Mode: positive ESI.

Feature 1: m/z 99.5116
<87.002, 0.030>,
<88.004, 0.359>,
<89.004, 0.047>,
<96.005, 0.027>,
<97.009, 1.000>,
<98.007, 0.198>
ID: Unassigned. RT = 10.0 min

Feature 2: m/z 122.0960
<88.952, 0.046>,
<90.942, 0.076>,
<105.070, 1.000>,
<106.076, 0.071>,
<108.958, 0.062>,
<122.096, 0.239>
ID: Ion formula C8H12N+; adduct and structure open. RT = 10.3 min.
Peaks: 105.070 C8H9+ (NH3 lost) | 122.096 C8H12N+ precursor

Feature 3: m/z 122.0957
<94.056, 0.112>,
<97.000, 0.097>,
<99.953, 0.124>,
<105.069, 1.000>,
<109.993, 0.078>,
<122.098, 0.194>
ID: Ion formula C8H12N+; adduct and structure open. RT = 10.4 min.
Peaks: 105.069 C8H9+ (NH3 lost) | 122.098 C8H12N+ precursor

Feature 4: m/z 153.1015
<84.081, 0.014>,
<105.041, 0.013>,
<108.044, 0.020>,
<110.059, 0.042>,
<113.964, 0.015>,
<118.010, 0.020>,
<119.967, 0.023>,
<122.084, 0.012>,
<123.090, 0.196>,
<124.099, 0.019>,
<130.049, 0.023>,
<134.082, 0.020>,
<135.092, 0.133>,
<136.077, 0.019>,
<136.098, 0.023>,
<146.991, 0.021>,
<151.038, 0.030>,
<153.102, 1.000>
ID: Ion C8H13N2O+, likely [M+H]+ of C8H12N2O; structure open. RT = 10.8 min.
Ranked candidates for C8H12N2O [M+H]+: 2-(3,6-dimethylpyrazin-2-yl)ethanol, Cc1cnc(C)c(CCO)n1: 0.30 | 2-(5,6-dimethylpyrazin-2-yl)ethanol, Cc1ncc(CCO)nc1C: 0.07 | Cc1cnc(CCO)c(C)n1 (in silico): 0.06 | not listed: 0.57
Peaks: 84.081 C5H10N+ (C3H3NO lost) | 108.044 C6H6NO+ (C2H7N lost) | 110.059 C6H8NO+ (C2H5N lost) | 123.090 C7H11N2+ (CH2O lost) | 135.092 C8H11N2+ (H2O lost) | 153.102 C8H13N2O+ precursor

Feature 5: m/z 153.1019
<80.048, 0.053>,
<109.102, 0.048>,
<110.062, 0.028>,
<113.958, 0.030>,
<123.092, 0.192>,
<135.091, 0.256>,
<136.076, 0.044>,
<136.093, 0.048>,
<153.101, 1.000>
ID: Ion formula C8H13N2O+; adduct and structure open. RT = 11.4 min.
Peaks: 80.048 C5H6N+ (C3H7NO lost) | 123.092 C7H11N2+ (CH2O lost) | 135.091 C8H11N2+ (H2O lost) | 136.076 C8H10NO+ (NH3 lost) | 153.101 C8H13N2O+ precursor

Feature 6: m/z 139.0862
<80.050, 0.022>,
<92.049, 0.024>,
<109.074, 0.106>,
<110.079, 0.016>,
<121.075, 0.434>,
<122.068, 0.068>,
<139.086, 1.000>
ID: Ion formula C7H11N2O+; adduct and structure open. RT = 11.5 min.
Peaks: 80.050 C5H6N+ (C2H5NO lost) | 92.049 C6H6N+ (CH5NO lost) | 109.074 C6H9N2+ (CH2O lost) | 121.075 C7H9N2+ (H2O lost) | 139.086 C7H11N2O+ precursor

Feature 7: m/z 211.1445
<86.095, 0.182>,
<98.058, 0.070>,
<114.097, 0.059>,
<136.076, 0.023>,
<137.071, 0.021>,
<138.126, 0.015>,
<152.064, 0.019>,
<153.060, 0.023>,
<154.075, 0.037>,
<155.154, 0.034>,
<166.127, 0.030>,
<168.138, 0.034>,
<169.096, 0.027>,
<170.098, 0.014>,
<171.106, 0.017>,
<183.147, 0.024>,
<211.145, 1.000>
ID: Ion formula C11H19N2O2+; adduct and structure open. RT = 11.7 min.
Ranked candidates for C11H18N2O2 [M+H]+: Cyclo(proline-leucine), CC(C)CC1NC(=O)C2CCCN2C1=O: 0.15 | CCCCC1NC(=O)C2CCCN2C1=O: 0.11 | not listed: 0.74
Peaks: 86.095 C5H12N+ (C6H7NO2 lost) | 98.058 C5H8NO+ (C6H11NO lost) | 136.076 C8H10NO+ (C3H9NO lost) | 137.071 C7H9N2O+ (C4H10O lost) | 155.154 C9H19N2+ (C2O2 lost) | 168.138 C10H18NO+ (HNCO lost) | 169.096 C8H13N2O2+ (C3H6 lost) | 211.145 C11H19N2O2+ precursor

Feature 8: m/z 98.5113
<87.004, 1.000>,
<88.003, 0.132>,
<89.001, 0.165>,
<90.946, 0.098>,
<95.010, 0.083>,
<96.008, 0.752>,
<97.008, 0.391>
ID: Unassigned. RT = 12.2 min

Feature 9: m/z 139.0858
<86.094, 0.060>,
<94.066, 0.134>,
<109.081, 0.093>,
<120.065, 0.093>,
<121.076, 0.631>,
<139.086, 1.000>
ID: Ion C7H11N2O+, likely [M+H]+ of C7H10N2O; structure open. RT = 12.5 min.
Peaks: 94.066 C6H8N+ (CH3NO lost) | 121.076 C7H9N2+ (H2O lost) | 139.086 C7H11N2O+ precursor

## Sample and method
Instrument: maXis 4G
Run type: blank
Study: AMG Bloom Attack
Tags: bacteria, cultures, bloom
